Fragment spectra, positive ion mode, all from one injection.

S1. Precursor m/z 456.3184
Vs (over 60%): 70.0656 [C4H8N+] 84.0810 [C5H10N+] 86.0966 [C5H12N+] 129.1024 173.0925 [C7H13N2O3+]
S (25 to 60%): 72.0811 [C4H10N+] 110.0715 [C5H8N3+] 116.0708 [C5H10NO2+] 183.1488 [C10H19N2O+] 245.1133 [C10H17N2O5+] 341.2557 [C17H33N4O3+]
M (5 to 25%): 84.0447 [C4H6NO+] 101.1075 [C5H13N2+] 141.1019 [C7H13N2O+] 156.0771 [C6H10N3O2+] 185.1653 [C10H21N2O+] 197.1650 [C11H21N2O+] 213.1607 [C11H21N2O2+] 215.1396 [C10H19N2O3+] 229.0946 [C10H15NO5+•] 229.1555 [C11H21N2O3+] 230.1141 [C9H16N3O4+] 237.1348 [C11H17N4O2+] 244.1300 [C10H18N3O4+] 323.2443 [C17H31N4O2+] 325.1482 342.1447 456.3186 [precursor]
W (up to 5%): 91.9286 101.0708 120.0807 130.0873 169.0970 [C8H13N2O2+] 220.1096 224.1780 313.2614
Ion C22H42N5O5+, likely [M+H]+ of C22H41N5O5; structure open. Confidence 0.96. RT 1.4 min.

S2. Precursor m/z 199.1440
Vs (over 60%): 72.0811 [C4H10N+]
S (25 to 60%): 86.0966 [C5H12N+]
M (5 to 25%): 74.0968 [C4H12N+] 100.0760 [C5H10NO+ (loss of C5H9NO)] 171.1494 [C9H19N2O+ (loss of CO)]
W (up to 5%): 55.0548 69.0702 70.0655 73.0845 155.1182
Composition C10H19N2O2+; not identified further. Confidence 1.00. RT 1.4 min.

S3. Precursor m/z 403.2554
Vs (over 60%): 86.0966 [C5H12N+]
S (25 to 60%): 72.0811 [C4H10N+]
M (5 to 25%): 70.0655 [C4H8N+] 74.0603 [C3H8NO+] 118.0864 [C5H12NO2+] 127.0867 [C6H11N2O+] 129.1024 143.1180 [C7H15N2O+] 155.0818 [C7H11N2O2+] 157.1340 [C8H17N2O+] 171.1131 [C8H15N2O2+] 185.1285 [C9H17N2O2+] 185.1651 [C10H21N2O+] 187.1442 [C9H19N2O2+] 191.1030 [C7H15N2O4+] 199.1806 [C11H23N2O+]
W (up to 5%): 60.0447 84.0448 [C4H6NO+] 84.0811 [C5H10N+] 87.1000 101.0711 110.0714 [C5H8N3+] 116.0708 [C5H10NO2+] 157.0980 [C7H13N2O2+] 173.0929 177.0878 187.1077 [C8H15N2O3+] 189.1234 [C8H17N2O3+] 201.1235 [C9H17N2O3+] 213.1606 215.1395 219.1343 227.1756 233.1137 [C9H17N2O5+] 247.1299 286.1398
Ion C18H35N4O6+, likely [M+H]+ of C18H34N4O6; structure open. Confidence 0.93. RT 1.4 min.

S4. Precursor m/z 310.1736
Vs (over 60%): 211.1057 [C8H16N2NaO3+ (loss of C5H9NO)] 310.1737 [precursor]
M (5 to 25%): 70.0656 [C4H8N+] 72.0810 [C4H10N+] 84.0807 [C5H10N+] 86.0966 [C5H12N+] 110.0715 [C5H8N3+] 120.0810 [C8H10N+] 140.0687 [C5H11NNaO2+]
W (up to 5%): 84.0446 [C4H6NO+] 85.0108 102.0371 116.0707 129.1024 130.0859 [C6H12NO2+] 135.9996 136.0757 [C8H10NO+] 212.1072 302.7306
Ion C13H25N3NaO4+, likely [M+Na]+ of C13H25N3O4; structure open. Confidence 0.92. RT 1.4 min.
Candidates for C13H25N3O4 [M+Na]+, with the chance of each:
Gly-Ile-Val, CCC(C)C(NC(=O)CN)C(=O)NC(C(=O)O)C(C)C: 0.13
Gly-Leu-Val, CC(C)CC(NC(=O)CN)C(=O)NC(C(=O)O)C(C)C: 0.04
Ile-Gly-Val, CCC(C)C(N)C(=O)NCC(=O)NC(C(=O)O)C(C)C: 0.03
other: 0.80

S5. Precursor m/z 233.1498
Vs (over 60%): 86.0966 [C5H12N+] 146.1178 [C7H16NO2+ (loss of C3H5NO2)]
S (25 to 60%): 60.0449 [C2H6NO+] 120.0810 173.1287 [C8H17N2O2+ (loss of C2H4O2)]
M (5 to 25%): 70.0291 70.0654 [C4H8N+] 72.0812 [C4H10N+] 233.1497 [precursor]
W (up to 5%): 51.0565 74.0605 [C3H8NO+] 87.0554 [C3H7N2O+] 87.1001 88.0395 [C3H6NO2+] 97.8605 110.0714 118.0864 [C5H12NO2+] 147.1212 152.0712 187.1082 198.0775
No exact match. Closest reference: Ser-Ile, CCC(C)C(NC(=O)C(N)CO)C(=O)O ([M+H]+ 219.1339), shifted by +14.0157 (+CH2). So [M+H]+ of C10H20N2O4. Most simply one more CH2 (methylated form or homolog), position undetermined. The scaffold is a hypothesis. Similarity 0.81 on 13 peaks. RT 1.4 min.

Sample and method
Sample origin: Mus musculus
Instrument: Q Exactive
Extract: methanol-water (1:1)
Method: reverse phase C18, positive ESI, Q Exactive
Study: ABX 3D Mouse Plates 1-16
